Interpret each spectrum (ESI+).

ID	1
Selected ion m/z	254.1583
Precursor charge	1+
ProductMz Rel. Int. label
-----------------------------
84.0804   246
84.9594   151
86.0961   166
87.0437   469       C4H7O2+ (loss of C6H17NO4)
95.0485   104       C6H7O+ (loss of C4H17NO5)
103.0385  170       C4H7O3+ (loss of C6H17NO3)
124.1114  271
136.1112  142
138.1268  999
163.0955  402       C7H15O4+ (loss of C3H9NO2)
191.0901  160       C8H15O5+ (loss of C2H9NO)
196.1316  174
209.1008  558       C8H17O6+ (loss of C2H7N)
212.1259  111
230.9552  250
230.9938  159
231.0160  137
236.1640  330
Call: Ion formula C10H24NO6+; adduct and structure open. Retention 1.7 min.

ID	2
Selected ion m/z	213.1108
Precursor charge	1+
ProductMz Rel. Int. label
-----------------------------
93.0694   221       C7H9+ (loss of C4H8O4)
105.0693  294       C8H9+ (loss of C3H8O4)
107.0849  999       C8H11+ (loss of C3H6O4)
119.0848  606       C9H11+ (loss of C2H6O4)
121.1005  263       C9H13+ (loss of C2H4O4)
131.0849  280       C10H11+ (loss of CH6O4)
135.0793  187       C9H11O+ (loss of C2H6O3)
147.0796  568       C10H11O+ (loss of CH6O3)
149.0952  732       C10H13O+ (loss of CH2O2 + H2O)
153.0537  459       C8H9O3+ (loss of C3H8O)
165.0900  500       C10H13O2+ (loss of CH4O2)
166.9676  223
167.0691  145       C9H11O3+ (loss of C2H6O)
167.1056  163       C10H15O2+ (loss of CH2O2)
177.0900  607       C11H13O2+ (loss of 2 H2O)
184.9781  173
195.1003  755       C11H15O3+ (loss of H2O)
213.1109  907       precursor
Call: Ion formula C11H17O4+; adduct and structure open. Retention 2.4 min.

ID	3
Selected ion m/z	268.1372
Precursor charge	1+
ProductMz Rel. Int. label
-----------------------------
75.0438   143       C3H7O2+ (loss of C7H15NO5)
85.0279   19
87.0435   19
101.0591  11
113.0589  93        C6H9O2+ (loss of C4H13NO5)
117.0538  999       C5H9O3+ (loss of C5H13NO4)
131.0693  125       C6H11O3+ (loss of C4H11NO4)
149.0797  12
152.1425  24
159.0641  156       C7H11O4+ (loss of C3H11NO3)
173.0797  127       C8H13O4+ (loss of C2H9NO3)
191.0900  287       C8H15O5+ (loss of C2H7NO2)
227.0576  15
233.1004  605       C10H17O6+ (loss of H2O + NH3)
Call: C10H22NO7+; most likely C10H18O7 as [M+NH4]+. No structure assigned. Retention 2.8 min.
Ranked candidates for C10H18O7 [M+NH4]+: CC(=O)OCC(CO)OC(CO)COC(C)=O (0.16); [2-acetyloxy-3-(2,3-dihydroxypropoxy)propyl] acetate, CC(=O)OCC(COCC(O)CO)OC(C)=O (0.09); [3-(3-acetyloxy-2-hydroxypropoxy)-2-hydroxypropyl] acetate, CC(=O)OCC(O)COCC(O)COC(C)=O (0.05); CC(=O)OCC(COC(CO)CO)OC(C)=O (in silico) (0.04); [3-(2-acetyloxy-3-hydroxypropoxy)-2-hydroxypropyl] acetate, CC(=O)OCC(O)COCC(CO)OC(C)=O (0.04); other (0.62)

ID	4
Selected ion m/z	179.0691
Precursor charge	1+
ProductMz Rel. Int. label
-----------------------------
87.0436   48        C4H7O2+ (loss of C6H4O)
89.0593   95
95.0486   99        C6H7O+ (loss of C4H4O2)
105.0693  88        C8H9+ (loss of C2H2O3)
107.0695  87
109.0641  273       C7H9O+ (loss of C3H2O2)
119.0847  72
123.0798  61        C8H11O+ (loss of C2O2)
127.0744  54
128.9499  199
133.0639  55        C9H9O+ (loss of CH2O2)
133.1003  189
137.0589  999       C8H9O2+ (loss of C2H2O)
146.9604  202
151.0745  311       C9H11O2+ (loss of CO)
161.0587  189       C10H9O2+ (loss of H2O)
169.9763  49
179.0692  306       precursor
Call: Ion formula C10H11O3+; adduct and structure open. Retention 2.2 min.

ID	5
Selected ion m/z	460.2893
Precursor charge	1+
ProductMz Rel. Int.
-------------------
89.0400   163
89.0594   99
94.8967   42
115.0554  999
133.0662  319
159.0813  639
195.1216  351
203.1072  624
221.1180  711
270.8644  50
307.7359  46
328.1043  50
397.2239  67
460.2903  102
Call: No annotation. Retention 1.4 min.

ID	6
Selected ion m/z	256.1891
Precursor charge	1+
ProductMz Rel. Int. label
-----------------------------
86.0959   104       C5H12N+ (loss of C9H14O3)
87.0435   20
89.0593   25
93.0692   19
95.0486   46        C6H7O+ (loss of C8H19NO2)
109.0640  38
117.0691  19
124.1113  999       C8H14N+ (loss of C6H12O3)
135.0795  93        C9H11O+ (loss of C5H15NO2)
138.1268  114       C9H16N+ (loss of C5H10O3)
164.1425  25
166.1216  18
184.1316  17
198.1469  21
206.1524  73        C13H20NO+ (loss of CH6O2)
224.1631  156       C13H22NO2+ (loss of CH4O)
238.1787  80        C14H24NO2+ (loss of H2O)
256.1890  568       precursor
Call: Ion formula C14H26NO3+; adduct and structure open. Retention 2.6 min.

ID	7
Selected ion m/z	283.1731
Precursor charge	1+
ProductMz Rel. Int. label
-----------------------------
87.0435   18        C4H7O2+ (loss of C8H20O5)
89.0591   999       C4H9O2+ (piece *CCOCCO)
107.0695  36
130.0854  23
133.0850  477       C6H13O3+ (piece *CCOCCOCCO)
151.0953  12        C6H15O4+ (piece *OCCOCCOCCO)
163.1106  17
177.1109  97        C8H17O4+ (piece *CCOCCOCCOCCO)
195.1212  22        C8H19O5+ (piece *OCCOCCOCCOCCO)
223.1316  17
239.1476  21        C10H23O6+ (loss of C2H4O)
283.1728  122       precursor
Call: C12H26O7, seen as [M+H]+. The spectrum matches Hexaethylene glycol, OCCOCCOCCOCCOCCOCCO (MSI level 2). Compound class: Organic oxygen compounds / Organooxygen compounds. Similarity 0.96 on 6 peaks. Retention 2.7 min.

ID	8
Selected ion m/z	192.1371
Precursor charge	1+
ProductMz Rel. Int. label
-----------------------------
80.0492   89        C5H6N+ (loss of C7H12O)
85.0644   87        C5H9O+ (loss of C7H9N)
100.1117  12        C6H14N+ (loss of C6H4O)
105.0693  7
105.9621  8
106.9657  6
113.0954  181       C7H13O+ (loss of C5H5N)
123.9636  79
128.0186  19
133.0640  15        C9H9O+ (loss of C3H9N)
146.9792  14
150.0903  7
160.0496  6
160.0748  7
168.9391  8
174.0906  10
174.1264  19        C12H16N+ (loss of H2O)
192.1370  999       precursor
Call: Ion formula C12H18NO+; adduct and structure open. Retention 2.4 min.

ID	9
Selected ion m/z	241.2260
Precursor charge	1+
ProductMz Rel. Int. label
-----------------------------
84.0806   64        C5H10N+ (loss of C9H19NO)
88.0752   999       C4H10NO+ (loss of C10H19N)
89.0592   211
90.0628   85
91.0632   77
102.0907  455       C5H12NO+ (loss of C9H17N)
114.0906  49        C6H12NO+ (loss of C8H17N)
126.1270  56        C8H16N+ (loss of C6H13NO)
127.0495  126
133.0854  49
135.0893  51
152.0157  61
155.1172  49        C8H15N2O+ (loss of C6H14)
156.1375  290       C9H18NO+ (loss of C5H11N)
170.1529  604       C10H20NO+ (loss of C4H9N)
172.1561  109
173.1638  152       C9H21N2O+ (loss of C5H8)
241.2261  436       precursor
Call: Ion formula C14H29N2O+; adduct and structure open. Retention 2.0 min.

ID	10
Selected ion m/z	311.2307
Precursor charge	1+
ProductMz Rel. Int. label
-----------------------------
79.0538   72        C6H7+
81.0695   44        C6H9+
82.0647   504       C5H8N+
84.0801   18
93.0692   173       C7H9+
95.0847   20
107.0847  132       C8H11+
124.0750  91        C7H10NO+ (loss of C10H21NO2)
135.1159  279       C10H15+ (loss of C7H16N2O3)
142.0853  348       C7H12NO2+ (loss of C10H19NO)
152.1423  41        C10H18N+ (loss of C7H13NO3)
170.1524  22
194.1526  999       C12H20NO+ (loss of C5H11NO2)
212.1631  650       C12H22NO2+ (loss of C5H9NO)
243.1698  27
275.2094  162       C17H27N2O+ (loss of 2 H2O)
293.2202  709       C17H29N2O2+ (loss of H2O)
311.2309  537       precursor
Call: C17H31N2O3+; most likely C17H30N2O3 as [M+H]+. No structure assigned. Retention 2.8 min.

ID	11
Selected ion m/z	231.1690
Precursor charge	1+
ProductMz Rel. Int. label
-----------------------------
84.0806   163       C5H10N+ (loss of C6H13NO3)
85.0644   193       C5H9O+ (loss of C6H14N2O2)
86.0960   974       C5H12N+ (loss of C6H11NO3)
88.0752   142       C4H10NO+ (loss of C7H13NO2)
127.0745  118       C7H11O2+ (loss of C4H12N2O)
128.0698  135       C6H10NO2+ (loss of C5H13NO)
132.1012  704       C6H14NO2+ (loss of C5H9NO)
166.9450  164
168.1009  164       C9H14NO2+ (loss of C2H9NO)
185.1634  331       C10H21N2O+ (loss of CH2O2)
186.1121  122       C9H16NO3+ (loss of C2H7N)
186.1473  122       C10H20NO2+ (loss of CH3NO)
192.9598  142
196.1317  131       C11H18NO2+ (loss of H2O + NH3)
199.1520  326
207.9712  228
214.1422  443       C11H20NO3+ (loss of NH3)
231.1698  999       precursor
Call: C11H23N2O3+; most likely C11H22N2O3 as [M+H]+. No structure assigned. Class: Carboxylic acids and derivatives. Retention 1.8 min.

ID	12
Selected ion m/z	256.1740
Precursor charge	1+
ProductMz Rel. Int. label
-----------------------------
87.0436   14
89.0592   999       C4H9O2+ (piece *CCOCCO)
107.0696  24
133.0851  690       C6H13O3+ (piece *CCOCCOCCO)
151.0956  65        C6H15O4+ (piece *OCCOCCOCCO)
177.1110  102       C8H17O4+ (piece *CCOCCOCCOCCO)
195.1214  46        C8H19O5+ (piece *OCCOCCOCCOCCO)
239.1475  769       C10H23O6+ (loss of NH3)
Call: C10H22O6, seen as [M+NH4]+; assigned to pentaethylene glycol, OCCOCCOCCOCCOCCO. Class: Organooxygen compounds. Retention 2.1 min.
Ranked candidates for C10H22O6 [M+NH4]+: pentaethylene glycol, OCCOCCOCCOCCOCCO (0.91); other (0.09)

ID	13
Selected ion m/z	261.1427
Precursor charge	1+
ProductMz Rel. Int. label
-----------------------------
84.0440   356       C4H6NO+ (loss of C7H15NO4)
86.0595   29        C4H8NO+ (loss of C7H13NO4)
86.0960   999       C5H12N+ (loss of C6H9NO5)
102.0542  19        C4H8NO2+ (loss of C7H13NO3)
130.0490  152       C5H8NO3+ (loss of C6H13NO2)
132.1010  795       C6H14NO2+ (loss of C5H7NO3)
142.0490  38        C6H8NO3+ (loss of C5H13NO2)
166.9450  34
169.0851  32        C9H13O3+ (loss of C2H8N2O2)
184.9550  38
194.9393  147
198.1111  221       C10H16NO3+ (loss of CH5NO2)
212.9499  107
217.9554  50
237.9068  75
244.1165  185       C11H18NO5+ (loss of NH3)
Call: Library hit: gamma-Glutamylleucine; C11H20N2O5; [M+H]+; CC(C)CC(NC(=O)CCC(N)C(=O)O)C(=O)O. No standard was run, so an isomer is possible. Compound class: Organic acids and derivatives > Carboxylic acids and derivatives. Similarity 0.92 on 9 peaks. Retention 2.3 min.

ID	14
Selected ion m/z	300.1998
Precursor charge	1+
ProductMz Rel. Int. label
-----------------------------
87.0436   19
89.0592   999       C4H9O2+ (piece *CCOCCO)
107.0696  29
133.0850  595       C6H13O3+ (piece *CCOCCOCCO)
151.0956  15
177.1110  176
195.1214  37
239.1474  35
283.1734  474       C12H27O7+ (loss of NH3)
Call: C12H26O7, seen as [M+NH4]+; assigned to Hexaethylene glycol, OCCOCCOCCOCCOCCOCCO. Class: Organooxygen compounds. Retention 2.5 min.
Ranked candidates for C12H26O7 [M+NH4]+: Hexaethylene glycol, OCCOCCOCCOCCOCCOCCO (0.95); other (0.05)

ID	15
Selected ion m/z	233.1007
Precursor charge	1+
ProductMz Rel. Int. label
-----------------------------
75.0438   45        C3H7O2+ (loss of C7H10O4)
85.0280   25
94.0645   34
98.0230   68
113.0590  87        C6H9O2+ (loss of C4H8O4)
117.0539  999       C5H9O3+ (loss of C5H8O3)
131.0695  35
146.0591  38
173.0695  63
173.0804  46        C8H13O4+ (loss of C2H4O2)
174.0539  257
191.0797  46
191.0916  36
233.1020  34        precursor
Call: Ion formula C10H17O6+; adduct and structure open. Retention 2.4 min.

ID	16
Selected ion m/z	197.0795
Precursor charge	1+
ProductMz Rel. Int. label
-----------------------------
81.0695   33
95.0486   224       C6H7O+ (loss of C4H6O3)
105.0692  22
109.0641  113       C7H9O+ (loss of C3H4O3)
109.1005  19
113.0590  124       C6H9O2+ (loss of C4H4O2)
115.0859  28
119.0847  19
123.0797  30
127.0745  39
133.1003  48
137.0589  372       C8H9O2+ (loss of C2H4O2)
141.0537  185       C7H9O3+ (loss of C3H4O)
151.0745  120       C9H11O2+ (loss of CH2O2)
155.0693  999       C8H11O3+ (loss of C2H2O)
161.0587  42        C10H9O2+ (loss of 2 H2O)
179.0692  93        C10H11O3+ (loss of H2O)
179.1053  63
Call: C10H13O4+; most likely C10H12O4 as [M+H]+. No structure assigned. Retention 2.2 min.

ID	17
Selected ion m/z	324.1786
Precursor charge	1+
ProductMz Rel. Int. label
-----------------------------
84.0804   228       C5H10N+
95.0483   10        C6H7O+
96.0802   206       C6H10N+
97.0643   74        C6H9O+
109.0640  39        C7H9O+
127.0745  13        C7H11O2+ (loss of C10H15NO3)
139.0745  114       C8H11O2+ (loss of C9H15NO3)
153.1140  30
157.0848  35        C8H13O3+ (loss of C9H13NO2)
163.0744  38        C10H11O2+ (loss of C7H15NO3)
166.1219  30        C10H16NO+ (loss of C7H10O4)
181.0846  59        C10H13O3+ (loss of C7H13NO2)
199.0955  17        C10H15O4+ (loss of C7H11NO)
238.1423  68        C13H20NO3+ (loss of C4H6O2)
282.1673  21        C15H24NO4+ (loss of C2H2O)
306.1708  10
306.2046  12
324.1788  999       precursor
Call: Best ion formula, uncertain: C17H26NO5+. Retention 2.3 min.

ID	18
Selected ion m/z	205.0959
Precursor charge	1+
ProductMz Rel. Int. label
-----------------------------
85.0643   27
105.9341  14
113.0589  17
118.0643  82        C8H8N+ (loss of C3H5NO2)
123.9447  18
128.9499  35
131.0697  13
132.0799  38        C9H10N+ (loss of C2H3NO2)
144.0799  110       C10H10N+ (loss of CH3NO2)
146.0591  664       C9H8NO+ (loss of C2H5NO)
146.9604  38
153.9552  13
159.0908  67        C10H11N2+ (loss of CH2O2)
163.9393  60
170.0590  39        C11H8NO+ (loss of H2O + NH3)
181.9497  53
186.9553  15
188.0694  999       C11H10NO2+ (loss of NH3)
Call: Tryptophan, C11H12N2O2, [M+H]+, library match (level 2). SMILES NC(Cc1c[nH]c2ccccc12)C(=O)O The isomer O=C(O)CNCc1c[nH]c2ccccc12 fits about as well. Class: Organoheterocyclic compounds / Indoles and derivatives. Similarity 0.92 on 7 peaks. Retention 2.1 min.

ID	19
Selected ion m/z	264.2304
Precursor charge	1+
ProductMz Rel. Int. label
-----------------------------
81.0693   33        C6H9+ (loss of C11H21NO)
84.9592   27
93.0690   34        C7H9+ (loss of C10H21NO)
95.0483   24
96.0800   35        C6H10N+ (loss of C11H20O)
109.0641  28
110.0957  764       C7H12N+ (loss of C10H18O)
113.1062  26
122.0958  22
124.1112  41        C8H14N+ (loss of C9H16O)
127.0746  25
145.0851  22
169.0847  63
206.1161  24
241.0376  25
246.1469  51
246.2200  243       C17H28N+ (loss of H2O)
264.2303  999       precursor
Call: Ion formula C17H30NO+; adduct and structure open. Retention 2.7 min.

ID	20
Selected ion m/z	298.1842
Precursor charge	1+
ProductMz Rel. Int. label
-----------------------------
87.0436   273       C4H7O2+
89.0592   340       C4H9O2+
103.0383  641       C4H7O3+ (loss of C8H21NO4)
103.0747  68        C5H11O2+ (loss of C7H17NO5)
114.0909  107
121.0852  260       C5H13O3+ (loss of C7H15NO4)
131.0695  282       C6H11O3+ (loss of C6H17NO4)
133.0851  460       C6H13O3+ (loss of C6H15NO4)
147.0642  168       C6H11O4+ (loss of C6H17NO3)
151.0957  54        C6H15O4+ (loss of C6H13NO3)
163.0950  31
175.0950  29
188.0214  27
207.1215  519       C9H19O5+ (loss of C3H9NO2)
211.0745  30
235.1161  319       C10H19O6+ (loss of C2H9NO)
253.1267  999       C10H21O7+ (loss of C2H7N)
280.1530  37
Call: C12H28NO7+; most likely C12H24O7 as [M+NH4]+. No structure assigned. Class: Carboxylic acids and derivatives. Retention 2.3 min.
Ranked candidates for C12H24O7 [M+NH4]+: CCOC(=O)COCCOCCOCCOCCO (0.48); other (0.52)

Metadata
Source given for the study: environmental samples
Acquired on: Q Exactive
Preparation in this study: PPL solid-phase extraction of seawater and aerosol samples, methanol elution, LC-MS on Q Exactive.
This injection: time: bloom 1; extract: PPL solid-phase extraction, methanol elution
Study: IIN - MART2018 Sea Spray Aerosol
Repository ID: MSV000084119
